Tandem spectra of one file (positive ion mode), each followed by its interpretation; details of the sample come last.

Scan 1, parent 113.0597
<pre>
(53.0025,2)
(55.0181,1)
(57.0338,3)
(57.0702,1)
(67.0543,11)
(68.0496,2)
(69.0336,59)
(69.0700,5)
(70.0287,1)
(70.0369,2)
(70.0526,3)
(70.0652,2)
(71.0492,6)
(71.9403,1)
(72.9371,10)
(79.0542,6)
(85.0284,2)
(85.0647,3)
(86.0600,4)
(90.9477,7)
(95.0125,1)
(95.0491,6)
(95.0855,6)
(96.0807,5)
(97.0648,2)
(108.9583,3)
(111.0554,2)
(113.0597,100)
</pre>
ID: Composition C6H9O2+; not identified further. Confidence 1.00. RT = 0.0 min.
Chance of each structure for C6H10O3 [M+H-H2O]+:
(Hydroxyethyl)methacrylate, C=C(C)C(=O)OCCO (14%)
other (86%)

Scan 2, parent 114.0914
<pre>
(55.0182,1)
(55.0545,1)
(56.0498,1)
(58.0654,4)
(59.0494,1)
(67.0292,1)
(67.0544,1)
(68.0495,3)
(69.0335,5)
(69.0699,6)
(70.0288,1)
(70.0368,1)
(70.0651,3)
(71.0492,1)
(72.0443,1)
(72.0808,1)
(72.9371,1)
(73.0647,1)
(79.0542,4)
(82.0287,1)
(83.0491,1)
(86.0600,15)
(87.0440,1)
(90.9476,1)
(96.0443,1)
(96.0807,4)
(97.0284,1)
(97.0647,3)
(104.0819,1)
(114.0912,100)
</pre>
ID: Main product ions: 86.0600 C4H8NO+, 79.0542 C6H7+, 69.0699 C5H9+, 69.0335 C4H5O+. Composition C6H12NO+; not identified further. Confidence 1.00. RT = 0.4 min

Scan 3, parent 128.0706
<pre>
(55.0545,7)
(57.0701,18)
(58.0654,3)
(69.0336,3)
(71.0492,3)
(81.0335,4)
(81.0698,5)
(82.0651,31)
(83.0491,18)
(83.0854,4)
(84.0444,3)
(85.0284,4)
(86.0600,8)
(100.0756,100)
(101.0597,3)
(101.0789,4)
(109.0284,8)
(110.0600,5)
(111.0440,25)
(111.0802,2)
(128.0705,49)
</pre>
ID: Composition C6H10NO2+; not identified further. Confidence 0.98. RT = 0.5 min

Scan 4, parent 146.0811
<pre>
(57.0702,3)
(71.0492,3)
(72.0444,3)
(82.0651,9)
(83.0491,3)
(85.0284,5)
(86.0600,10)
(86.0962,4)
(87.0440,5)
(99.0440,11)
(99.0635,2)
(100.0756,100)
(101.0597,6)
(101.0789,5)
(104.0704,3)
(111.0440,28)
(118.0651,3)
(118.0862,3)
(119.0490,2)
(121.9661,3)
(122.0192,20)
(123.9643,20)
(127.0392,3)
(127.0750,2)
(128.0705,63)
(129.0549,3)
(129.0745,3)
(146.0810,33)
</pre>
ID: Level 3: related to the [M+H]+ ion of adipic acid, O=C(O)CCCCC(=O)O, with +HN -O (-0.9840 Da). Ion C6H12NO3+, neutral C6H11NO3. The scaffold is a hypothesis. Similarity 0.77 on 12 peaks. RT = 0.5 min

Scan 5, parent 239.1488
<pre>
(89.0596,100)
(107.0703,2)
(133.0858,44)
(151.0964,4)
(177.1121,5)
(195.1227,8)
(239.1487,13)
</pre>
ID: Peaks explained: 133.0858 C6H13O3+, 89.0596 C4H9O2+. Composition C10H23O6+; not identified further. Class: Organooxygen compounds. May be an in-source fragment. Confidence 1.00. RT = 0.6 min

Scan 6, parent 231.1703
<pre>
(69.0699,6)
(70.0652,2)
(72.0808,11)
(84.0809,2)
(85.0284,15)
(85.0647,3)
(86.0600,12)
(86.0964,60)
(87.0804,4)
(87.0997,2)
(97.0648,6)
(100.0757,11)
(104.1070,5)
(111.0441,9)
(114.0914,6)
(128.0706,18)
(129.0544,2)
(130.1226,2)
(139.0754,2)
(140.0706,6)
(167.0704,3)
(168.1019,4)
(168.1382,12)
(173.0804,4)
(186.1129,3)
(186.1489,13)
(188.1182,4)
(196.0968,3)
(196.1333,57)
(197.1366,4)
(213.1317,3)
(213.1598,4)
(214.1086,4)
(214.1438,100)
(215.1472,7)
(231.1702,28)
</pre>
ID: Ion C11H23N2O3+, likely [M+H]+ of C11H22N2O3; structure open. Class: Fatty Acyls. Confidence 0.70. RT = 0.7 min.
Chance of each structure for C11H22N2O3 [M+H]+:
NC(=O)CCCCC(=O)NCCCCCO (in silico) (14%)
other (86%)

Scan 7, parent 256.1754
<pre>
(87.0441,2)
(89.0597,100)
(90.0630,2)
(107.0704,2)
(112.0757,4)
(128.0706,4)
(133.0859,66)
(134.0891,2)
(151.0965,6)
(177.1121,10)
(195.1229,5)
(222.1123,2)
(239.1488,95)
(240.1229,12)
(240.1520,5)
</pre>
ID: Fragment formulas: 239.1488 C10H23O6+, 89.0597 C4H9O2+. pentaethylene glycol, OCCOCCOCCOCCOCCO; C10H22O6, [M+NH4]+. No standard was run. Confidence 0.91. RT = 0.7 min.
Chance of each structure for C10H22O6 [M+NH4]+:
pentaethylene glycol, OCCOCCOCCOCCOCCO (91%)
other (9%)

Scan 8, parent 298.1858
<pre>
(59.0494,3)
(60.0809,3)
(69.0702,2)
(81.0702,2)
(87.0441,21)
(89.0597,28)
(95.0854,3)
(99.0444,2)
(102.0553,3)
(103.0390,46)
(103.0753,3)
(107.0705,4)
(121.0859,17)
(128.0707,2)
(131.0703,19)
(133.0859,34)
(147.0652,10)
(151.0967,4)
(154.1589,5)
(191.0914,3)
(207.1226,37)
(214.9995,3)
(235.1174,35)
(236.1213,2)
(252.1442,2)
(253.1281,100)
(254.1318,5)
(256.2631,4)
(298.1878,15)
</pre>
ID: Peaks explained: 253.1281 C10H21O7+, 235.1174 C10H19O6+, 207.1226 C9H19O5+, 133.0859 C6H13O3+, 103.0390 C4H7O3+, 89.0597 C4H9O2+. Ion C12H28NO7+, likely [M+NH4]+ of C12H24O7; structure open. Class: Carboxylic acids and derivatives. Confidence 0.97. RT = 0.7 min.
Chance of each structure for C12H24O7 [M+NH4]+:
CCOC(=O)COCCOCCOCCOCCO (48%)
other (52%)

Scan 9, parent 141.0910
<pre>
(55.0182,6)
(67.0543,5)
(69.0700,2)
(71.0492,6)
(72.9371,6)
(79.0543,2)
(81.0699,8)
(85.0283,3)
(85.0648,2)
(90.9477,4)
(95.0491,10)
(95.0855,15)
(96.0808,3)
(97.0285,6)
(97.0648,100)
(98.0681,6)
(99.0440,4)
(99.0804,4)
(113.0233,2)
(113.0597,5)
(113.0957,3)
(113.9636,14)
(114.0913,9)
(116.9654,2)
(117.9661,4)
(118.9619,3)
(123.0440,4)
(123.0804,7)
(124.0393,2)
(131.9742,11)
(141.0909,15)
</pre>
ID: Main product ions: 97.0648 C6H9O+, 95.0855 C7H11+, 95.0491 C6H7O+. Composition C8H13O2+; not identified further. Confidence 0.99. RT = 0.7 min

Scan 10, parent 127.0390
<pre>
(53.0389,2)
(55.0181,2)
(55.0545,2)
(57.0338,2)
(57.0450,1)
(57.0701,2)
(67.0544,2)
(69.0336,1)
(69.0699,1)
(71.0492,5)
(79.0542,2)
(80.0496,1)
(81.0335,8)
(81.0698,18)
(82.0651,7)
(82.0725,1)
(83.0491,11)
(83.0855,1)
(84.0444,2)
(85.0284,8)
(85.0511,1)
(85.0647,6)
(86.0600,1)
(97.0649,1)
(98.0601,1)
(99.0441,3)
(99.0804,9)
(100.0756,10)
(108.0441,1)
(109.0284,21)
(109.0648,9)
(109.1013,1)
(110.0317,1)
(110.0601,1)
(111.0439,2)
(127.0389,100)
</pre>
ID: Peaks explained: 109.0284 C6H5O2+, 85.0284 C4H5O2+, 83.0491 C5H7O+, 81.0335 C5H5O+. Composition C6H7O3+; not identified further. Confidence 1.00. RT = 0.7 min

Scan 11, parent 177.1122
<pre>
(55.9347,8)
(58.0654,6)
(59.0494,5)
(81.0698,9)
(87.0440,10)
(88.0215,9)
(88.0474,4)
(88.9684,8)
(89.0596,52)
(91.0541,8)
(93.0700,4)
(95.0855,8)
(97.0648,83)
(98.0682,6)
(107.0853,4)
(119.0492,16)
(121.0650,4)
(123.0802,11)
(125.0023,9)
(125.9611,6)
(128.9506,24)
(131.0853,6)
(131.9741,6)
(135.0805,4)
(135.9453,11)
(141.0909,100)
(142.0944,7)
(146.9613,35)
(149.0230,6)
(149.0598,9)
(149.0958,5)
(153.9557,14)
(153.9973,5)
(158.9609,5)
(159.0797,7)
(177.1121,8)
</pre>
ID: Composition C8H17O4+; not identified further. Confidence 1.00. RT = 0.7 min

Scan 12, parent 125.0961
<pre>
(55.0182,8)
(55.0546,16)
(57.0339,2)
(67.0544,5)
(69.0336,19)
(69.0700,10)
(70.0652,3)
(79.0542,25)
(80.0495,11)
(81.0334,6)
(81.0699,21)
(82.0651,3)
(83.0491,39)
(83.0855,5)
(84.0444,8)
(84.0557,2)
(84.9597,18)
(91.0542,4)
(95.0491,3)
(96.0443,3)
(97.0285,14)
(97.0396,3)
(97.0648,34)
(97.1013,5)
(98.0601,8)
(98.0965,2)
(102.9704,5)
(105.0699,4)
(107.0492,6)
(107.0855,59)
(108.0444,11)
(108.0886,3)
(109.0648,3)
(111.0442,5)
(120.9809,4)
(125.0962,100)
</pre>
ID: Composition C8H13O+; not identified further. May be an in-source fragment. Confidence 1.00. RT = 0.7 min

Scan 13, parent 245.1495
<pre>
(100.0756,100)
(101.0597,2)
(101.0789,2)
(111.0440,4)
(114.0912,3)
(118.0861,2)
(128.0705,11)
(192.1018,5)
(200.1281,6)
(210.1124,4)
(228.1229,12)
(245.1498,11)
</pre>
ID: Ion C11H21N2O4+, likely [M+H]+ of C11H20N2O4; structure open. Confidence 0.77. RT = 0.8 min

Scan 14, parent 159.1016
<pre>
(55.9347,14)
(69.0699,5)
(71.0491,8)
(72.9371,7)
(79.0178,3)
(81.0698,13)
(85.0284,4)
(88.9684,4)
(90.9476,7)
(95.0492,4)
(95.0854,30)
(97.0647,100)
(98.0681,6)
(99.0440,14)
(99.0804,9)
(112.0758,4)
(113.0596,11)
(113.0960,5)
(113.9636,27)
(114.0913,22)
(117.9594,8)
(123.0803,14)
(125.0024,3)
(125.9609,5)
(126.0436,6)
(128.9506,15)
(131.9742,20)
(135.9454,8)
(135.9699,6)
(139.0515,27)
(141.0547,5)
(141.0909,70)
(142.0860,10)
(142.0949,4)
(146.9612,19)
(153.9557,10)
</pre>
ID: Composition C8H15O3+; not identified further. Confidence 0.99. RT = 0.8 min

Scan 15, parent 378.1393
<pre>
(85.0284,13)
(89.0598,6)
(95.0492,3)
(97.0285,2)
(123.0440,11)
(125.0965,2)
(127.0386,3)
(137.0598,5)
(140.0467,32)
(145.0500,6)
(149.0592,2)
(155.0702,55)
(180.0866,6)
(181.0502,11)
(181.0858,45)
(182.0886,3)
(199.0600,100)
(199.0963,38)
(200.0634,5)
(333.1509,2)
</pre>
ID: Glucosyringic acid, COc1cc(C(=O)O)cc(OC)c1OC1OC(CO)C(O)C(O)C1O or a close isomer (C15H20O10, [M+NH4]+). Class: Tannins. Confidence 0.94. RT = 0.8 min.
Chance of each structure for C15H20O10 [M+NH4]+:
Glucosyringic acid, COc1cc(C(=O)O)cc(OC)c1OC1OC(CO)C(O)C(O)C1O (35%)
Benzoic acid + 1O, 2MeO, O-Hex, COc1cc(C(=O)OC2OC(CO)C(O)C(O)C2O)cc(OC)c1O (18%)
other (47%)

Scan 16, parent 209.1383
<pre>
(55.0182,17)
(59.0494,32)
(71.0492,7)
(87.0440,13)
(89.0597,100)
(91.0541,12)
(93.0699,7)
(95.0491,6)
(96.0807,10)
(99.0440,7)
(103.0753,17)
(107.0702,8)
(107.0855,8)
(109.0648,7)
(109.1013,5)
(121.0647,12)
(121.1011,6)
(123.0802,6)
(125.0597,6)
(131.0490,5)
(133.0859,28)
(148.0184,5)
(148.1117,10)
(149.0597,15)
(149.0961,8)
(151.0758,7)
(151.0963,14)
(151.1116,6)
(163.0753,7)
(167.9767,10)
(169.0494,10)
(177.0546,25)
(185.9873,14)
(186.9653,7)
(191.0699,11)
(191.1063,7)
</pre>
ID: Peaks explained: 89.0597 C4H9O2+, 59.0494 C3H7O+. Ion C9H21O5+, likely [M+H]+ of C9H20O5; structure open. Class: Organooxygen compounds. Confidence 0.97. RT = 0.8 min

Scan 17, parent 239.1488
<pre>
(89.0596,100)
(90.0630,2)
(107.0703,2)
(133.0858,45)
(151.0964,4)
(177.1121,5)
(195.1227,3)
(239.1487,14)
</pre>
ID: Composition C10H23O6+; not identified further. Class: Organooxygen compounds. Confidence 1.00. RT = 0.8 min

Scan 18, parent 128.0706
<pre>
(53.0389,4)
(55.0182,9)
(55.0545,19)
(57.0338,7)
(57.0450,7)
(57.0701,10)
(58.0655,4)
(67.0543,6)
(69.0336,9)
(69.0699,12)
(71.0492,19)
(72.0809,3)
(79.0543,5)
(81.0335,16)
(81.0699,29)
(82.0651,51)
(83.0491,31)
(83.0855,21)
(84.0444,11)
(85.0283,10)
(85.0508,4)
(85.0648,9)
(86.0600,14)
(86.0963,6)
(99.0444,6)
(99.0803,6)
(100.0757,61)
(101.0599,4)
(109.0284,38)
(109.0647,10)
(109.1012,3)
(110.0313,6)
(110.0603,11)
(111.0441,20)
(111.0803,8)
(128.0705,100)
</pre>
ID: Composition C6H10NO2+; not identified further. Confidence 0.96. RT = 1.0 min

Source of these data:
Source given for the study: built environment
Acquired on: Q Exactive
Study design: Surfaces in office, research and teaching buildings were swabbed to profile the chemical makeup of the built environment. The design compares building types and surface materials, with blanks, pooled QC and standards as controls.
Method: C18 positive ESI Q Exactive Plus
Surface location: floor_lab
Material: cloth surface swab
Extract: 50% ethanol
Setting: research building
Data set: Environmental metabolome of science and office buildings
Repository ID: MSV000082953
